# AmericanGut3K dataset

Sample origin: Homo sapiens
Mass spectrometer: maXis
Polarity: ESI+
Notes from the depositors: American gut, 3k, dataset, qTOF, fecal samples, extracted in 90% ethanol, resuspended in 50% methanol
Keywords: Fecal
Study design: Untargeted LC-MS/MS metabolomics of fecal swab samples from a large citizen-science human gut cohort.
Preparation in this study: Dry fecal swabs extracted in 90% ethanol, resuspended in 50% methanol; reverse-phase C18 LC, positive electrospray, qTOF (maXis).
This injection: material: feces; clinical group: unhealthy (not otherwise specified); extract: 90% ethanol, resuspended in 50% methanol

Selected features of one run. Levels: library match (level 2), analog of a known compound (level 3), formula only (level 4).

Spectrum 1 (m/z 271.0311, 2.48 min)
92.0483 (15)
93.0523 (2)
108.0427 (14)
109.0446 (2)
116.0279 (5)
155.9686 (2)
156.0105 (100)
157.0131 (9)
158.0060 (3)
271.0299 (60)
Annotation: Level 2: sulfamethizole | C9H10N4O2S2 | [M+H]+ | Cc1nnc(NS(=O)(=O)c2ccc(N)cc2)s1.
Annotated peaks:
  92.0483 C6H6N+ (*c1ccc(N)cc1)
  108.0427 C4H4N4+•
  116.0279 C3H6N3S+
  156.0105 C6H6NO2S+ (*S(=O)(=O)c1ccc(N)cc1)
  271.0299 C9H11N4O2S2+ (precursor)

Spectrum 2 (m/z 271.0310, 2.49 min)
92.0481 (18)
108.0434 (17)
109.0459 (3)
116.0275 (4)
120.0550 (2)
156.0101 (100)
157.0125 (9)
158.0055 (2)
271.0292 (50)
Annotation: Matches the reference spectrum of sulfamethizole. Formula C9H10N4O2S2, ion [M+H]+, structure Cc1nnc(NS(=O)(=O)c2ccc(N)cc2)s1.
Annotated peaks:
  108.0434 C6H6NO+
  116.0275 C3H6N3S+
  271.0292 C9H11N4O2S2+ (precursor)

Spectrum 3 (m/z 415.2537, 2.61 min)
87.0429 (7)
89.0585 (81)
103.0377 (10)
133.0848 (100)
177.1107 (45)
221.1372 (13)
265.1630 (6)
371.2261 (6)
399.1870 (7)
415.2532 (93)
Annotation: Level 2: Nonaethylene glycol | C18H38O10 | [M+H]+ | OCCOCCOCCOCCOCCOCCOCCOCCOCCO.
Annotated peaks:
  87.0429 C4H7O2+
  89.0585 C4H9O2+ (*CCOCCO)
  133.0848 C6H13O3+ (*CCOCCOCCO)
  177.1107 C8H17O4+ (*CCOCCOCCOCCO)
  221.1372 C10H21O5+ (*CCOCCOCCOCCOCCO)
  265.1630 C12H25O6+ (*CCOCCOCCOCCOCCOCCO)
  371.2261 C16H35O9+ (C2H4O lost)
  415.2532 C18H39O10+ (precursor)

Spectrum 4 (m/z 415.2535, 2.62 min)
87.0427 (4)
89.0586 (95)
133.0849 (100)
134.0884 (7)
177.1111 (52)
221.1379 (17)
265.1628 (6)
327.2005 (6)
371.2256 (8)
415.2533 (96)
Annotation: C18H38O10, seen as [M+H]+. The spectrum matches Nonaethylene glycol, O(CCOCCOCCO)CCOCCOCCOCCOCCOCCO (MSI level 2).
Annotated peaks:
  89.0586 C4H9O2+ (*CCOCCO)
  133.0849 C6H13O3+ (*CCOCCOCCO)
  177.1111 C8H17O4+ (*CCOCCOCCOCCO)
  221.1379 C10H21O5+ (*CCOCCOCCOCCOCCO)
  265.1628 C12H25O6+ (*CCOCCOCCOCCOCCOCCO)
  327.2005 C14H31O8+ (*OCCOCCOCCOCCOCCOCCOCCO)
  371.2256 C16H35O9+ (C2H4O lost)
  415.2533 C18H39O10+ (precursor)

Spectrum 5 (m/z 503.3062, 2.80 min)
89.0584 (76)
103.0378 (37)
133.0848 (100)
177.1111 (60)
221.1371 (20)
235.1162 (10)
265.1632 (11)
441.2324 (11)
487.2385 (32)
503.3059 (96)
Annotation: C22H46O12, seen as [M+H]+; assigned to undecaethylene glycol, OCCOCCOCCOCCOCCOCCOCCOCCOCCOCCOCCO. Likely class: Organooxygen compounds.
Annotated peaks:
  103.0378 C4H7O3+
  133.0848 C6H13O3+ (*CCOCCOCCO)
  177.1111 C8H17O4+ (*CCOCCOCCOCCO)
  221.1371 C10H21O5+ (*CCOCCOCCOCCOCCO)
  235.1162 C10H19O6+
  265.1632 C12H25O6+ (*CCOCCOCCOCCOCCOCCO)
  441.2324 C19H37O11+ (C3H10O lost)
  503.3059 C22H47O12+ (precursor)
Chance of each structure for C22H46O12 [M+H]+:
  undecaethylene glycol, OCCOCCOCCOCCOCCOCCOCCOCCOCCOCCOCCO 92%
  none of these 8%

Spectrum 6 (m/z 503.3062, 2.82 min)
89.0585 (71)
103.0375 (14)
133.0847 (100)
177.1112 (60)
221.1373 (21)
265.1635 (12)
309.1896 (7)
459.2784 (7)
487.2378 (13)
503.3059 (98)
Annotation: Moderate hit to undecaethylene glycol, OCCOCCOCCOCCOCCOCCOCCOCCOCCOCCOCCO; C22H46O12 as [M+H]+. The formula is firmer than the structure.
Annotated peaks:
  89.0585 C4H9O2+
  133.0847 C6H13O3+
  177.1112 C8H17O4+
  221.1373 C10H21O5+
  265.1635 C12H25O6+
  503.3059 C22H47O12+ (precursor)

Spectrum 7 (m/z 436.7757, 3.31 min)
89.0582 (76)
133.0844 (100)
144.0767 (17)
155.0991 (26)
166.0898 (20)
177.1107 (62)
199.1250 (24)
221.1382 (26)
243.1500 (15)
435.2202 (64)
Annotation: No annotation.

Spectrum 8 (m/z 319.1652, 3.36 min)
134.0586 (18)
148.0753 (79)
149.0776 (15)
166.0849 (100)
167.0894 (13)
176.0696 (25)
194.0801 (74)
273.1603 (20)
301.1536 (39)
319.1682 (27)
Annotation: Likely formula C17H22N2O4 ([M+H]+, ion C17H23N2O4+).
Annotated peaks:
  148.0753 C9H10NO+
  166.0849 C9H12NO2+
  176.0696 C10H10NO2+
  194.0801 C10H12NO3+
  273.1603 C16H21N2O2+ (CH2O2 lost)
  301.1536 C17H21N2O3+ (H2O lost)
  319.1682 C17H23N2O4+ (precursor)

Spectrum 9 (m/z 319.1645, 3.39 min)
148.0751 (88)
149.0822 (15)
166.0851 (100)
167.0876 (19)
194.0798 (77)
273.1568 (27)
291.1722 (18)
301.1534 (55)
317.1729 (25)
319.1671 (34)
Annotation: Likely formula C17H22N2O4 ([M+H]+, ion C17H23N2O4+).
Annotated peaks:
  148.0751 C9H10NO+
  149.0822 C9H11NO+•
  166.0851 C9H12NO2+
  194.0798 C10H12NO3+
  301.1534 C17H21N2O3+ (H2O lost)
  319.1671 C17H23N2O4+ (precursor)

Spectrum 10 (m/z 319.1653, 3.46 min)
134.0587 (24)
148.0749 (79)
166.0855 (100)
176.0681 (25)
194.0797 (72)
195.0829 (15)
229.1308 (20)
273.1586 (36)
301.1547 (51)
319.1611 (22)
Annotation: Likely formula C17H22N2O4 ([M+H]+, ion C17H23N2O4+).
Annotated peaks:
  134.0587 C8H8NO+
  148.0749 C9H10NO+
  166.0855 C9H12NO2+
  194.0797 C10H12NO3+
  273.1586 C16H21N2O2+ (CH2O2 lost)
  301.1547 C17H21N2O3+ (H2O lost)

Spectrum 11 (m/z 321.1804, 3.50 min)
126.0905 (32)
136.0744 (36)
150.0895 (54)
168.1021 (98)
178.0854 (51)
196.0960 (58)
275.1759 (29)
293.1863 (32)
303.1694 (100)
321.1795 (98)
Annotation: Likely formula C17H24N2O4 ([M+H]+, ion C17H25N2O4+).
Annotated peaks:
  126.0905 C7H12NO+
  136.0744 C8H10NO+
  168.1021 C9H14NO2+
  178.0854 C10H12NO2+
  196.0960 C10H14NO3+
  275.1759 C16H23N2O2+ (CH2O2 lost)
  293.1863 C16H25N2O3+ (CO lost)
  303.1694 C17H23N2O3+ (H2O lost)
  321.1795 C17H25N2O4+ (precursor)

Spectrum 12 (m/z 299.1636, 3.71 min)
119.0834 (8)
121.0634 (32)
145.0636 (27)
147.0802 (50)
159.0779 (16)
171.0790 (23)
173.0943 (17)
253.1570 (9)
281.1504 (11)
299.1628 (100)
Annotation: The ion is C19H23O3+.
Annotated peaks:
  145.0636 C10H9O+
  147.0802 C10H11O+
  171.0790 C12H11O+
  253.1570 C18H21O+ (CH2O2 lost)
  299.1628 C19H23O3+ (precursor)
Chance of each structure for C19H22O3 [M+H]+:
  CC12CCC3C(C=CC4=CC(=O)C=CC43C)C1CCC(=O)O2 10%
  none of these 90%

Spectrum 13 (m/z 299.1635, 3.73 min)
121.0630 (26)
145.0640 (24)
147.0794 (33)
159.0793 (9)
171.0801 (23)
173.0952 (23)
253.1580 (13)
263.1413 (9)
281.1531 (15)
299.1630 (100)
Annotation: The ion is C19H23O3+.
Annotated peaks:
  145.0640 C10H9O+
  147.0794 C10H11O+
  159.0793 C11H11O+
  171.0801 C12H11O+
  173.0952 C12H13O+
  253.1580 C18H21O+ (CH2O2 lost)
  263.1413 C19H19O+ (2 H2O lost)
  281.1531 C19H21O2+ (H2O lost)
  299.1630 C19H23O3+ (precursor)
Chance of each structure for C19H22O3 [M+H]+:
  CC12CCC3C(C=CC4=CC(=O)C=CC43C)C1CCC(=O)O2 10%
  none of these 90%

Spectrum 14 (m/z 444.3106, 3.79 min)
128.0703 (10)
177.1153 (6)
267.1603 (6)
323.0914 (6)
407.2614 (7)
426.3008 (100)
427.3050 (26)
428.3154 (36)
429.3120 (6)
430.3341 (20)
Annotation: Best ion formula, uncertain: C27H42NO4+.
Annotated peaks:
  128.0703 C6H10NO2+
  426.3008 C27H40NO3+ (H2O lost)

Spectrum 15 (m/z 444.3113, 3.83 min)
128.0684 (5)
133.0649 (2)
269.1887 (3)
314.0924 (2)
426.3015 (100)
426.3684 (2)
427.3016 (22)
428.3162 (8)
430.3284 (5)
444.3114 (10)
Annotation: Likely formula C27H41NO4 ([M+H]+, ion C27H42NO4+).
Annotated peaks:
  426.3015 C27H40NO3+ (H2O lost)
  444.3114 C27H42NO4+ (precursor)

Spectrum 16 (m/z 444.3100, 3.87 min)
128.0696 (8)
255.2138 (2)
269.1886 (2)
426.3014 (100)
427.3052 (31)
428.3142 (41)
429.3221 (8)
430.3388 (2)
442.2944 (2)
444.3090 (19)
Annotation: Likely formula C27H41NO4 ([M+H]+, ion C27H42NO4+).
Annotated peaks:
  128.0696 C6H10NO2+
  426.3014 C27H40NO3+ (H2O lost)
  444.3090 C27H42NO4+ (precursor)

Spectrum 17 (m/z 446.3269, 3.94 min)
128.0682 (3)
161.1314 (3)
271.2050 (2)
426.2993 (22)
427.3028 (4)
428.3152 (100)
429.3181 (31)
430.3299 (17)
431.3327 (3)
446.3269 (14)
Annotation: The ion is C27H44NO4+. Likely class: Steroids and steroid derivatives.
Annotated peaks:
  428.3152 C27H42NO3+ (H2O lost)
  446.3269 C27H44NO4+ (precursor)

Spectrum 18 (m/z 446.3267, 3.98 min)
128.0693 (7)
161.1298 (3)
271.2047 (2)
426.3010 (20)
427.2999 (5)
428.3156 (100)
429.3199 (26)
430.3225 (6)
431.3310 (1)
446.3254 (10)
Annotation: The ion is C27H44NO4+.
Annotated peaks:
  128.0693 C6H10NO2+
  428.3156 C27H42NO3+ (H2O lost)
  446.3254 C27H44NO4+ (precursor)

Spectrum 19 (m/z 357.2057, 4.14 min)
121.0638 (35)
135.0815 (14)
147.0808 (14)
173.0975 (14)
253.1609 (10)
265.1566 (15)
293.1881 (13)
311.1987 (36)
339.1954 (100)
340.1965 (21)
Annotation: Likely formula C22H28O4 ([M+H]+, ion C22H29O4+).
Annotated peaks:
  121.0638 C8H9O+
  147.0808 C10H11O+
  265.1566 C19H21O+ (C3H8O3 lost)
  293.1881 C21H25O+ (CH2O2 + H2O lost)
  311.1987 C21H27O2+ (CH2O2 lost)
  339.1954 C22H27O3+ (H2O lost)
Chance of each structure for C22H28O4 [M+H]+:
  CC(C(=O)O)C1CCC2C3CCC4=CC(=O)C=CC4(C)C3C(=O)CC12C 8%
  CC1CC2C3CCC4=CC(=O)C=CC4(C)C3CCC2(C)C1C(=O)C(=O)O 5%
  CC(C(=O)O)C1CCC2C3CCC4=CC(=O)C=CC4(C)C3CC(=O)C12C (in silico) 5%
  CC1CC2C3CCC4=CC(=O)C=CC4(C)C34OC4CC2(C)C1C(=O)CO 4%
  none of these 78%

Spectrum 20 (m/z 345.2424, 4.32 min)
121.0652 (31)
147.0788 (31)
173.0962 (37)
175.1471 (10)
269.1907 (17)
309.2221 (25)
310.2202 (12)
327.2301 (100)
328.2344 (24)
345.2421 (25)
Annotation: The ion is C22H33O3+.
Annotated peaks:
  121.0652 C8H9O+
  173.0962 C12H13O+
  175.1471 C13H19+
  269.1907 C19H25O+ (C3H8O2 lost)
  309.2221 C22H29O+ (2 H2O lost)
  327.2301 C22H31O2+ (H2O lost)
  345.2421 C22H33O3+ (precursor)
Chance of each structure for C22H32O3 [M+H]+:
  CCCC1(O)CC2C3CCc4cc(OC)ccc4C3CCC2(C)C1O 13%
  none of these 87%

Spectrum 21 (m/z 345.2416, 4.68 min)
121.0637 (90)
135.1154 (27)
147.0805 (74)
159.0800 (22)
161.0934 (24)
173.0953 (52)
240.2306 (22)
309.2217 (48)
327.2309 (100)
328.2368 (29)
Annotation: Likely formula C22H32O3 ([M+H]+, ion C22H33O3+). Likely class: Steroids and steroid derivatives.
Annotated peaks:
  121.0637 C8H9O+
  147.0805 C10H11O+
  159.0800 C11H11O+
  173.0953 C12H13O+
  309.2217 C22H29O+ (2 H2O lost)
  327.2309 C22H31O2+ (H2O lost)

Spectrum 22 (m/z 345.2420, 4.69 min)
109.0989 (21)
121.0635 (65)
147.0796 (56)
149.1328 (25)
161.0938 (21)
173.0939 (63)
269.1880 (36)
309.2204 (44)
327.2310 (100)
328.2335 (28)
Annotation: Likely formula C22H32O3 ([M+H]+, ion C22H33O3+).
Annotated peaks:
  121.0635 C8H9O+
  147.0796 C10H11O+
  149.1328 C11H17+
  269.1880 C19H25O+ (C3H8O2 lost)
  309.2204 C22H29O+ (2 H2O lost)
  327.2310 C22H31O2+ (H2O lost)

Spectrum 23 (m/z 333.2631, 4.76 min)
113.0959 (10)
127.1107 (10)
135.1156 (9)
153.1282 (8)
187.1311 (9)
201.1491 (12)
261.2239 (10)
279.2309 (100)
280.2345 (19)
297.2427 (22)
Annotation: Likely formula C18H36O5 ([M+H]+, ion C18H37O5+). Likely class: Fatty Acyls.
Annotated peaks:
  113.0959 C7H13O+
  127.1107 C8H15O+
  135.1156 C10H15+
  201.1491 C11H21O3+
  279.2309 C18H31O2+ (3 H2O lost)
  297.2427 C18H33O3+ (2 H2O lost)
Chance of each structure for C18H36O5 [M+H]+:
  10,11,12-trihydroxyoctadecanoic acid, CCCCCCC(O)C(O)C(O)CCCCCCCCC(=O)O 9%
  9,11,12-trihydroxyoctadecanoic acid, CCCCCCC(O)C(O)CC(O)CCCCCCCC(=O)O 4%
  9,10,12-trihydroxyoctadecanoic acid, CCCCCCC(O)CC(O)C(O)CCCCCCCC(=O)O 4%
  Isophloionolic acid, O=C(O)CCCCCCCC(O)C(O)CCCCCCCCO 3%
  none of these 80%

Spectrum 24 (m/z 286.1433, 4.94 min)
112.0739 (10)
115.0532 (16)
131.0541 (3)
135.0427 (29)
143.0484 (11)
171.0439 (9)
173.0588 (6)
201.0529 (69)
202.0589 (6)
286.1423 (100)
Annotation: [M+H]+ of C17H19NO3. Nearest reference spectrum Piperine, O=C(C=CC=Cc1ccc2c(c1)OCO2)N1CCCCC1; the fit is partial, so an isomer is as likely.
Annotated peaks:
  115.0532 C9H7+
  135.0427 C8H7O2+
  143.0484 C10H7O+
  171.0439 C11H7O2+
  173.0588 C11H9O2+
  201.0529 C12H9O3+ (C5H11N lost)
  286.1423 C17H20NO3+ (precursor)

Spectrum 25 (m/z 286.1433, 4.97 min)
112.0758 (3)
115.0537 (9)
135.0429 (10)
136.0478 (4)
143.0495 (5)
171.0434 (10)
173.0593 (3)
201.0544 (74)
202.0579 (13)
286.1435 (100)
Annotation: Piperine, C17H19NO3, [M+H]+, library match (level 2). SMILES O=C(C=CC=Cc1ccc2c(c1)OCO2)N1CCCCC1.
Annotated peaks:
  112.0758 C6H10NO+ (*C(=O)N1CCCCC1)
  115.0537 C9H7+
  135.0429 C8H7O2+
  143.0495 C10H7O+
  171.0434 C11H7O2+
  173.0593 C11H9O2+ (*C=CC=Cc1ccc2c(c1)OCO2)
  201.0544 C12H9O3+ (*C(=O)C=CC=Cc1ccc2c(c1)OCO2)
  286.1435 C17H20NO3+ (precursor)

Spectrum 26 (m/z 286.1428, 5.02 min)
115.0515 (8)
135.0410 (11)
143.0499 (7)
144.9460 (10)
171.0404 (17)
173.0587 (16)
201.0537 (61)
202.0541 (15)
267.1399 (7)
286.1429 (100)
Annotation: The ion is C17H20NO3+.
Annotated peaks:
  143.0499 C10H7O+
  173.0587 C11H9O2+
  201.0537 C12H9O3+ (C5H11N lost)
  286.1429 C17H20NO3+ (precursor)

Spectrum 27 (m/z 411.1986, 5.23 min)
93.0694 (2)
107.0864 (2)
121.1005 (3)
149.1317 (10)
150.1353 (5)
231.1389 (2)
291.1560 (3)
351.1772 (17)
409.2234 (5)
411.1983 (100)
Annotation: Likely formula C19H32O8 ([M+Na]+, ion C19H32NaO8+).
Annotated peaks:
  93.0694 C7H9+
  121.1005 C9H13+
  149.1317 C11H17+
  291.1560 C15H24NaO4+
  351.1772 C17H28NaO6+ (C2H4O2 lost)
  411.1983 C19H32NaO8+ (precursor)

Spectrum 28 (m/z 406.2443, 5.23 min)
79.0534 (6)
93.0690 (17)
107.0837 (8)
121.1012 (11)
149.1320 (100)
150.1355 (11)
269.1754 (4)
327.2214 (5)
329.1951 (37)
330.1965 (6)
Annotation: Likely formula C19H32O8 ([M+NH4]+, ion C19H36NO8+).
Annotated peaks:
  79.0534 C6H7+
  93.0690 C7H9+
  121.1012 C9H13+
  149.1320 C11H17+
  269.1754 C15H25O4+
  329.1951 C17H29O6+ (C2H7NO2 lost)

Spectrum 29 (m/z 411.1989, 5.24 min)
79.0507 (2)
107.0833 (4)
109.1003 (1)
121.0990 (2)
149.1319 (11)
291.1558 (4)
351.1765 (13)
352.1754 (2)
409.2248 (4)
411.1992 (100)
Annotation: Likely formula C19H32O8 ([M+Na]+, ion C19H32NaO8+).
Annotated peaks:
  109.1003 C8H13+
  149.1319 C11H17+
  291.1558 C15H24NaO4+
  351.1765 C17H28NaO6+ (C2H4O2 lost)
  411.1992 C19H32NaO8+ (precursor)

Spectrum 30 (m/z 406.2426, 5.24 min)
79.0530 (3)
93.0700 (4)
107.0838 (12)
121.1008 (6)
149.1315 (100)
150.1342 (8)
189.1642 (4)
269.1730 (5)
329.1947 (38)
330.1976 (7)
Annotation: Likely formula C19H32O8 ([M+NH4]+, ion C19H36NO8+).
Annotated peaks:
  93.0700 C7H9+
  121.1008 C9H13+
  149.1315 C11H17+
  189.1642 C14H21+
  269.1730 C15H25O4+
  329.1947 C17H29O6+ (C2H7NO2 lost)
